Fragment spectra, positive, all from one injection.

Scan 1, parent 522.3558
{"ions": [[60.0813, 6, "C3H10N+"], [86.0966, 21, "C5H12N+"], [104.1071, 91, "C5H14NO+"], [105.1104, 4], [125.0000, 7, "C2H6O4P+"], [184.0735, 100, "C5H15NO4P+"], [185.0768, 5], [522.3555, 3, "C26H53NO7P+ (precursor)"]]}
What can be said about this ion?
Fragments are those of a lysophosphatidylcholine. Mass fits LPC 18:1, C26H52NO7P, as [M+H]+. Double-bond position and branching are not determined. Retention 5.3 min.

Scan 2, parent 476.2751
{"ions": [[95.0857, 10, "C7H11+"], [109.1014, 11, "C8H13+"], [120.9662, 25], [145.9978, 12, "C2H6NNaO3P+"], [149.0963, 28], [151.0755, 12], [189.1276, 19], [191.1068, 12], [195.0031, 16, "C3H9NaO6P+"], [313.2740, 47, "C19H37O3+"], [415.2224, 27, "C19H37NaO6P+ (loss of C2H7NO)"], [433.2329, 100, "C19H39NaO7P+ (loss of C2H5N)"], [434.2364, 22], [476.2754, 15, "C21H44NNaO7P+ (precursor)"]]}
What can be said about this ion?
[M+Na]+ of C21H44NO7P. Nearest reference: LPE 16:0; the fit is partial. Retention 5.1 min.

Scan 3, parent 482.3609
{"ions": [[60.0813, 7, "C3H10N+"], [86.0966, 30, "C5H12N+"], [87.1000, 7], [104.1071, 100, "C5H14NO+"], [105.1105, 17], [125.0000, 20, "C2H6O4P+"], [181.0262, 8], [184.0735, 19, "C5H15NO4P+"], [185.0770, 4], [240.0997, 4], [482.3544, 4]]}
What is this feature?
[M+H]+ of LPC O-16:0, C24H52NO6P; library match, given at the level the spectrum supports. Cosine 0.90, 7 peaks. Retention 5.2 min.

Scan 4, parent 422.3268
{"ions": [[145.1013, 47, "C11H13+"], [147.1170, 13, "C11H15+"], [149.1327, 20, "C11H17+"], [199.1483, 14, "C15H19+"], [213.1640, 15, "C16H21+"], [215.1797, 20, "C16H23+"], [309.2579, 100, "C23H33+"], [310.2614, 26], [337.2529, 26, "C24H33O+ (loss of CH11NO3)"], [355.2635, 66, "C24H35O2+ (loss of CH9NO2)"], [356.2670, 18], [369.2793, 18, "C25H37O2+ (loss of 2 H2O + NH3)"], [373.2741, 54, "C24H37O3+ (loss of CH7NO)"], [405.3004, 37, "C25H41O4+ (loss of NH3)"]]}
Which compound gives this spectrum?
The ion is C25H44NO4+. (p = 1.00). Retention 5.3 min.

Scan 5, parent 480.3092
{"ions": [[69.0703, 6, "C5H9+"], [81.0701, 6, "C6H9+"], [83.0858, 5, "C6H11+"], [95.0856, 6, "C7H11+"], [97.1013, 5, "C7H13+"], [109.1013, 3], [121.1013, 4], [135.1169, 3], [308.2951, 100, "C20H38NO+"], [309.2985, 23], [339.2897, 42, "C21H39O3+"], [340.2932, 10]]}
Which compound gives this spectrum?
LPE 18:1, C23H46NO7P, [M+H]+; lysophosphatidylethanolamine by its class-specific fragments. Retention 5.1 min.

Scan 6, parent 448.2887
{"ions": [[75.0267, 82, "C3H7S+"], [81.0702, 12, "C6H9+"], [92.0530, 18, "C3H10NS+"], [95.0857, 15, "C7H11+"], [109.1014, 23, "C8H13+"], [121.1013, 10], [135.1170, 11, "C10H15+"], [137.0600, 21, "C8H9O2+"], [151.0757, 100, "C9H11O2+"], [152.0789, 9], [177.0912, 26, "C11H13O2+"], [191.1069, 46, "C12H15O2+"], [205.1227, 13, "C13H17O2+"], [298.2204, 46, "C17H32NOS+"]]}
What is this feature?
Likely formula C26H41NO3S ([M+H]+, ion C26H42NO3S+). (p = 0.91). Retention 5.5 min.
Chance of each structure for C26H41NO3S [M+H]+: 0.16 CSCCNC(=O)C(C)CCCC(C)=CCCC1(C)CCc2cc(O)c(C)c(C)c2O1 (in silico); 0.84 something else

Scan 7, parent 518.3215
{"ions": [[86.0966, 16, "C5H12N+"], [104.1071, 100, "C5H14NO+"], [105.1105, 5], [146.9819, 12, "C2H5NaO4P+"], [184.0735, 5], [313.2740, 5, "C19H37O3+"], [459.2486, 12, "C21H41NaO7P+ (loss of C3H9N)"]]}
What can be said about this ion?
LPC 16:0, C24H50NO7P, [M+Na]+ (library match). The spectrum gives chain length, not branching or attachment site. Retention 5.1 min.

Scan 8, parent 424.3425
{"ions": [[55.0548, 4], [60.0813, 17, "C3H10N+"], [69.0703, 9, "C5H9+"], [81.0701, 4, "C6H9+"], [83.0858, 5, "C6H11+"], [85.0286, 100, "C4H5O2+"], [86.0319, 4], [95.0856, 4, "C7H11+"], [97.1013, 3], [144.1021, 3], [149.0963, 7, "C10H13O+"], [189.1275, 4], [424.3425, 25, "C25H46NO4+ (precursor)"]]}
Annotation?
The ion is C25H46NO4+. (p = 1.00). Retention 5.2 min.

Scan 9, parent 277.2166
{"ions": [[67.0546, 45, "C5H7+"], [71.0859, 72, "C5H11+"], [79.0545, 52, "C6H7+"], [81.0701, 74, "C6H9+"], [91.0543, 26, "C7H7+"], [93.0700, 100, "C7H9+"], [95.0857, 54, "C7H11+"], [99.0806, 34, "C6H11O+"], [107.0857, 69, "C8H11+"], [121.1013, 74], [135.1170, 88, "C10H15+"], [149.1327, 29, "C11H17+"], [179.1432, 100, "C12H19O+ (loss of C6H10O)"], [277.2165, 74, "C18H29O2+ (precursor)"]]}
Annotation?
The ion is C18H29O2+. (p = 1.00). Retention 5.4 min.

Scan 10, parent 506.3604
{"ions": [[60.0813, 8, "C3H10N+"], [86.0966, 44, "C5H12N+"], [104.1071, 100, "C5H14NO+"], [105.1105, 4], [125.0000, 28, "C2H6O4P+"], [181.0263, 14, "C5H10O5P+"], [184.0735, 28, "C5H15NO4P+"], [240.0999, 9, "C8H19NO5P+"], [418.3085, 4], [506.3609, 11, "C26H53NO6P+ (precursor)"]]}
Which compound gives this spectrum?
Likely formula C26H52NO6P ([M+H]+, ion C26H53NO6P+). (p = 0.94). Retention 5.4 min.

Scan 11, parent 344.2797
{"ions": [[67.0547, 22, "C5H7+"], [71.0859, 27, "C5H11+"], [81.0701, 24, "C6H9+"], [95.0856, 19, "C7H11+"], [97.1013, 54, "C7H13+"], [99.0805, 25, "C6H11O+"], [107.0856, 32, "C8H11+"], [109.1013, 17, "C8H13+"], [125.0963, 86, "C8H13O+"], [135.0806, 24, "C9H11O+"], [153.0912, 24, "C9H13O2+"], [203.1279, 100, "C10H19O4+"], [277.2165, 50, "C18H29O2+ (loss of CH9NO2)"], [309.2427, 19, "C19H33O3+ (loss of H2O + NH3)"]]}
Identity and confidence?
The ion is C19H38NO4+. (p = 0.97). Retention 5.2 min.

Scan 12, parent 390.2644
{"ions": [[95.0856, 6, "C7H11+"], [121.1013, 8], [149.0235, 13, "C8H5O3+"], [151.0755, 100, "C9H11O2+"], [152.0789, 9], [161.1327, 20, "C12H17+"], [165.0912, 13, "C10H13O2+"], [177.0912, 8, "C11H13O2+"], [191.1068, 83, "C12H15O2+"], [192.1101, 12], [205.1226, 9, "C13H17O2+"], [217.1590, 8, "C15H21O+"], [231.1383, 10, "C15H19O2+"], [235.1695, 19, "C15H23O2+"]]}
Identity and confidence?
The ion is C23H36NO4+. Class: Prenol lipids. (p = 1.00). Retention 5.4 min.

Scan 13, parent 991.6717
{"ions": [[60.0813, 4, "C3H10N+"], [86.0966, 14, "C5H12N+"], [104.1071, 100, "C5H14NO+"], [105.1104, 5], [125.0000, 4, "C2H6O4P+"], [184.0735, 82, "C5H15NO4P+"], [185.0769, 3], [478.3291, 3], [496.3402, 11, "C24H51NO7P+"], [497.3432, 3]]}
Identity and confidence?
The ion is C48H101N2O14P2+. Class: Glycerophospholipids. (p = 0.98). Retention 5.1 min.

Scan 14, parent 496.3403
{"ions": [[60.0813, 6, "C3H10N+"], [86.0966, 19, "C5H12N+"], [104.1071, 97, "C5H14NO+"], [105.1105, 5], [108.0480, 11], [125.0001, 7, "C2H6O4P+"], [184.0736, 100, "C5H15NO4P+"], [185.0770, 5], [432.3481, 5], [496.3430, 4, "C24H51NO7P+ (precursor)"]]}
What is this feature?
Level 3: LPC 16:0 | C24H50NO7P | [M+H]+. Retention 5.4 min.

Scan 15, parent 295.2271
{"ions": [[67.0546, 19, "C5H7+"], [71.0859, 45, "C5H11+"], [79.0545, 22, "C6H7+"], [81.0701, 34, "C6H9+"], [93.0700, 41, "C7H9+"], [95.0856, 24, "C7H11+"], [99.0805, 29, "C6H11O+"], [107.0856, 26, "C8H11+"], [121.1013, 30], [135.1170, 40, "C10H15+"], [151.1119, 12, "C10H15O+"], [179.1432, 100, "C12H19O+"], [180.1465, 12], [277.2165, 24, "C18H29O2+ (loss of H2O)"]]}
Which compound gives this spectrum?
C18H30O3, seen as [M+H]+: FA 18:3;O. Retention 5.4 min.

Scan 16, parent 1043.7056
{"ions": [[60.0813, 7, "C3H10N+"], [86.0966, 13, "C5H12N+"], [104.1071, 100, "C5H14NO+"], [105.1105, 7], [125.0001, 5, "C2H6O4P+"], [158.9870, 3], [184.0736, 66, "C5H15NO4P+"], [185.0772, 4], [494.8977, 3], [522.3546, 7], [604.5436, 4], [632.4481, 4], [673.3708, 4], [995.5971, 4]]}
What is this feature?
The ion is C52H105N2O14P2+. Class: Glycerophospholipids. (p = 0.99). Retention 5.3 min.

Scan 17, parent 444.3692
{"ions": [[60.0813, 11, "C3H10N+"], [69.0703, 5, "C5H9+"], [81.0701, 7, "C6H9+"], [85.0286, 100, "C4H5O2+"], [86.0319, 5], [95.0857, 7, "C7H11+"], [109.1014, 5, "C8H13+"], [145.0498, 5, "C6H9O4+"], [149.0964, 22, "C10H13O+"], [151.0756, 5, "C9H11O2+"], [165.0912, 10, "C10H13O2+"], [189.1277, 9, "C13H17O+"], [191.1069, 5, "C12H15O2+"], [444.3690, 34, "C25H50NO5+ (precursor)"]]}
What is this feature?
acylcarnitine; CAR 18:0;O; C25H49NO5; [M+H]+. Retention 5.3 min.

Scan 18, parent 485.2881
{"ions": [[57.0704, 14], [71.0859, 10], [81.0701, 6], [83.0857, 5], [85.1014, 7], [95.0856, 9], [98.9843, 7], [109.1013, 5, "C8H13+"], [155.0105, 16, "C3H8O5P+"], [313.2740, 100, "C19H37O3+"], [314.2773, 20]]}
Best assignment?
Level 3: C22H45O9P | [M+H]+ | LPG 16:0 or isomer. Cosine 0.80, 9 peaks. Retention 5.3 min.

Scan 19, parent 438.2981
{"ions": [[69.0703, 4], [81.0702, 4, "C6H9+"], [84.0810, 20, "C5H10N+"], [142.0267, 3, "C2H9NO4P+"], [155.0106, 9, "C3H8O5P+"], [266.2846, 100, "C18H36N+"], [267.2879, 20], [284.2951, 49, "C18H38NO+"], [285.2985, 10], [364.2616, 5, "C18H39NO4P+ (loss of C3H6O2)"], [420.2880, 19, "C21H43NO5P+ (loss of H2O)"], [421.2922, 4], [438.2986, 16, "C21H45NO6P+ (precursor)"]]}
Identity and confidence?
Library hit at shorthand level: LPE O-16:1 | C21H44NO6P | [M+H]+. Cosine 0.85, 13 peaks. Retention 5.2 min.

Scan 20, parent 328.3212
{"ions": [[56.0500, 8, "C3H6N+"], [57.0704, 5, "C4H9+"], [67.0546, 8, "C5H7+"], [69.0703, 7, "C5H9+"], [81.0701, 12, "C6H9+"], [83.0857, 6, "C6H11+"], [93.0700, 7, "C7H9+"], [95.0856, 12, "C7H11+"], [109.1013, 7, "C8H13+"], [121.1013, 6], [280.3001, 12, "C19H38N+ (loss of CH4O2)"], [292.3002, 9, "C20H38N+ (loss of 2 H2O)"], [310.3107, 100, "C20H40NO+ (loss of H2O)"], [311.3141, 22]]}
What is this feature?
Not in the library, but it fragments like SPB 17:1;O2 offset by +42.0470 = +C3H6. 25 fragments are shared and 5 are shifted. Ion C20H42NO2+, neutral C20H41NO2. Most simply C3H6 more (longer chain), position undetermined. Treat the relationship as a lead only. Retention 5.3 min.

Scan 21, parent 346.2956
{"ions": [[67.0546, 50, "C5H7+"], [69.0702, 19, "C5H9+"], [81.0701, 100, "C6H9+"], [93.0700, 18, "C7H9+"], [95.0856, 91, "C7H11+"], [109.1013, 64, "C8H13+"], [121.1013, 31], [123.1169, 40, "C9H15+"], [135.1169, 22, "C10H15+"], [147.1169, 18, "C11H15+"], [161.1326, 19, "C12H17+"], [261.2216, 35, "C18H29O+ (loss of CH11NO3)"], [279.2321, 78, "C18H31O2+ (loss of CH9NO2)"], [297.2427, 18, "C18H33O3+ (loss of CH7NO)"]]}
Annotation?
Likely formula C19H36O4 ([M+NH4]+, ion C19H40NO4+). (p = 0.94). Retention 5.2 min.

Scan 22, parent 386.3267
{"ions": [[60.0813, 11, "C3H10N+"], [81.0701, 4], [85.0286, 100, "C4H5O2+"], [86.0321, 3], [95.0857, 5, "C7H11+"], [327.2535, 5, "C19H35O4+ (loss of C3H9N)"], [386.3269, 34, "C22H44NO4+ (precursor)"]]}
Best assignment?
Level 3: CAR 15:0 | C22H43NO4 | [M+H]+. The spectrum gives chain length, not branching or attachment site. Retention 5.1 min.

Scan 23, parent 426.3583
{"ions": [[60.0813, 13, "C3H10N+"], [85.0286, 100, "C4H5O2+"], [86.0320, 4], [144.1021, 3], [426.3583, 21, "C25H48NO4+ (precursor)"]]}
Identity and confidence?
The ion is C25H48NO4+. Class: Fatty Acyls. (p = 1.00). Retention 5.4 min.

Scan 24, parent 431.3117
{"ions": [[60.0449, 16, "C2H6NO+"], [81.0701, 6, "C6H9+"], [95.0857, 7, "C7H11+"], [97.1013, 6, "C7H13+"], [106.0500, 51, "C3H8NO3+"], [116.0344, 14, "C4H6NO3+"], [145.0610, 100, "C5H9N2O3+"], [163.0715, 7, "C5H11N2O4+"], [280.2638, 17, "C18H34NO+"], [298.2743, 25, "C18H36NO2+"], [326.2693, 32, "C19H36NO3+"], [327.2723, 7], [395.2905, 8, "C22H39N2O4+ (loss of 2 H2O)"], [413.3012, 17, "C22H41N2O5+ (loss of H2O)"]]}
Annotation?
Likely formula C22H42N2O6 ([M+H]+, ion C22H43N2O6+). Class: Carboxylic acids and derivatives. (p = 0.98). Retention 5.2 min.
Chance of each structure for C22H42N2O6 [M+H]+: 0.30 N-3-hydroxy-13-methyl-hexadecanoyl glycyl-serine, CC(C)CCCCCCCCCCCC(O)CC(=O)NCC(=O)NC(CO)C(=O)O; 0.03 CCCCCCCCCCCCCCC(O)CC(=O)NCC(=O)NC(CO)C(=O)O (in silico); 0.03 CCCC(C)CCCCCCCCCC(O)CC(=O)NCC(=O)NC(CO)C(=O)O; 0.64 something else

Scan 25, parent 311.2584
{"ions": [[67.0546, 49, "C5H7+"], [69.0703, 20, "C5H9+"], [81.0701, 100, "C6H9+"], [83.0857, 23, "C6H11+"], [93.0700, 20, "C7H9+"], [95.0856, 96, "C7H11+"], [97.1013, 22, "C7H13+"], [107.0856, 22, "C8H11+"], [109.1013, 53, "C8H13+"], [121.1013, 31], [123.1169, 25, "C9H15+"], [135.1170, 21, "C10H15+"], [161.1326, 21, "C12H17+"], [279.2321, 22, "C18H31O2+ (loss of CH4O)"]]}
Identity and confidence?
The ion is C19H35O3+. (p = 1.00). Retention 5.2 min.

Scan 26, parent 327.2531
{"ions": [[67.0547, 45, "C5H7+"], [69.0703, 28, "C5H9+"], [81.0701, 100, "C6H9+"], [93.0700, 29, "C7H9+"], [95.0856, 93, "C7H11+"], [107.0857, 35, "C8H11+"], [109.1014, 67, "C8H13+"], [121.1014, 37], [123.1170, 33, "C9H15+"], [133.1014, 61, "C10H13+"], [151.1120, 35, "C10H15O+"], [275.2008, 30, "C18H27O2+ (loss of CH8O2)"], [279.2322, 55, "C18H31O2+ (loss of CH4O2)"], [293.2113, 33, "C18H29O3+ (loss of CH6O)"]]}
Identity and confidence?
Likely formula C19H34O4 ([M+H]+, ion C19H35O4+). Class: Fatty Acyls. (p = 0.81). Retention 5.2 min.

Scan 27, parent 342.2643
{"ions": [[67.0546, 11, "C5H7+"], [69.0703, 9, "C5H9+"], [79.0545, 8, "C6H7+"], [81.0701, 16, "C6H9+"], [93.0701, 13, "C7H9+"], [95.0857, 12, "C7H11+"], [105.0337, 66, "C7H5O+"], [105.0701, 8, "C8H9+"], [107.0856, 10, "C8H11+"], [109.1014, 16, "C8H13+"], [119.0857, 10, "C9H11+"], [121.1013, 9], [133.1014, 12, "C10H13+"], [163.0756, 100, "C10H11O2+"]]}
Which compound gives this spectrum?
The ion is C19H36NO4+. (p = 0.99). Retention 5.3 min.

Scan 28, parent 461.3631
{"ions": [[69.0703, 11, "C5H9+"], [81.0702, 18, "C6H9+"], [93.0700, 12, "C7H9+"], [95.0856, 19, "C7H11+"], [109.1013, 18, "C8H13+"], [135.1169, 18, "C10H15+"], [149.0963, 100, "C10H13O+"], [151.0756, 20, "C9H11O2+"], [165.0912, 22, "C10H13O2+"], [167.0704, 20, "C9H11O3+"], [175.1119, 23, "C12H15O+"], [189.1275, 76, "C13H17O+"], [191.1067, 11, "C12H15O2+"], [203.1431, 17, "C14H19O+"]]}
Identity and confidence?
Ion formula probably C29H49O4+. (p = 0.70). Retention 5.3 min.

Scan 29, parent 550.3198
{"ions": [[81.0701, 7, "C6H9+"], [95.0857, 11, "C7H11+"], [107.0856, 6, "C8H11+"], [109.1013, 9, "C8H13+"], [123.1169, 6, "C9H15+"], [126.0221, 43, "C2H8NO3S+"], [149.1326, 6, "C11H17+"], [151.0756, 100, "C9H11O2+"], [152.0788, 9], [177.0911, 16, "C11H13O2+"], [191.1068, 79, "C12H15O2+"], [192.1102, 9], [205.1226, 71, "C13H17O2+"], [206.1259, 9]]}
What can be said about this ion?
The ion is C30H48NO6S+. (p = 0.99). Retention 5.1 min.

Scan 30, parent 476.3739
{"ions": [[81.0701, 8, "C6H9+"], [95.0856, 8, "C7H11+"], [107.0856, 8, "C8H11+"], [109.1014, 13, "C8H13+"], [125.0963, 8, "C8H13O+"], [143.1069, 24, "C8H15O2+"], [149.0964, 61, "C10H13O+"], [150.0997, 6], [151.0756, 8, "C9H11O2+"], [165.0913, 16, "C10H13O2+"], [175.1120, 9, "C12H15O+"], [189.1276, 100, "C13H17O+"], [190.1309, 13], [203.1433, 12, "C14H19O+"]]}
What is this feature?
Likely formula C29H46O4 ([M+NH4]+, ion C29H50NO4+). Class: Prenol lipids. (p = 0.95). Retention 5.5 min.

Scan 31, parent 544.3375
{"ions": [[67.0547, 4, "C5H7+"], [69.0703, 7, "C5H9+"], [81.0701, 7, "C6H9+"], [83.0858, 7, "C6H11+"], [86.0966, 43, "C5H12N+"], [95.0856, 6, "C7H11+"], [104.1071, 8, "C5H14NO+"], [109.1013, 4, "C8H13+"], [135.1170, 4, "C10H15+"], [146.9820, 100, "C2H5NaO4P+"], [339.2897, 20, "C21H39O3+"], [485.2644, 18, "C23H43NaO7P+ (loss of C3H9N)"], [486.2679, 4], [544.3377, 6, "C26H52NNaO7P+ (precursor)"]]}
Identity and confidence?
Lipid LPC 18:1 (C26H52NO7P, [M+Na]+); chains and positions are not fixed. (p = 0.91). Retention 5.2 min.

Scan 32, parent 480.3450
{"ions": [[60.0813, 8, "C3H10N+"], [86.0966, 43, "C5H12N+"], [104.1071, 100, "C5H14NO+"], [105.1105, 5], [125.0000, 27, "C2H6O4P+"], [181.0262, 15, "C5H10O5P+"], [184.0735, 28, "C5H15NO4P+"], [240.0998, 10, "C8H19NO5P+"], [480.3452, 20, "C24H51NO6P+ (precursor)"]]}
Identity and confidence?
The ion is C24H51NO6P+. Class: Glycerophospholipids. (p = 1.00). Retention 5.3 min.

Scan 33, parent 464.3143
{"ions": [[81.0701, 17, "C6H9+"], [84.0809, 11, "C5H10N+"], [95.0856, 19, "C7H11+"], [109.1013, 12, "C8H13+"], [130.0501, 14], [149.0963, 29], [155.0105, 11, "C3H8O5P+"], [189.1275, 19], [292.3001, 100, "C20H38N+"], [293.3036, 22], [310.3107, 75, "C20H40NO+"], [311.3143, 17], [446.3036, 22], [464.3142, 23, "C23H47NO6P+ (precursor)"]]}
Which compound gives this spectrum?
[M+H]+ of C23H46NO6P. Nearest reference: LPE O-18:2; the fit is partial. Retention 5.4 min.

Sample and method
Sample origin: Mus musculus
Mass spectrometer: Q Exactive
Study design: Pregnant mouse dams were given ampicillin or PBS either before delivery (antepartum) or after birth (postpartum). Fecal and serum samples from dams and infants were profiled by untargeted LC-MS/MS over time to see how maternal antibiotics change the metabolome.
Material: feces
Method: C18 positive mode DDA Q Exactive
Project: Maternal Infant Mouse Antibiotics
Accession: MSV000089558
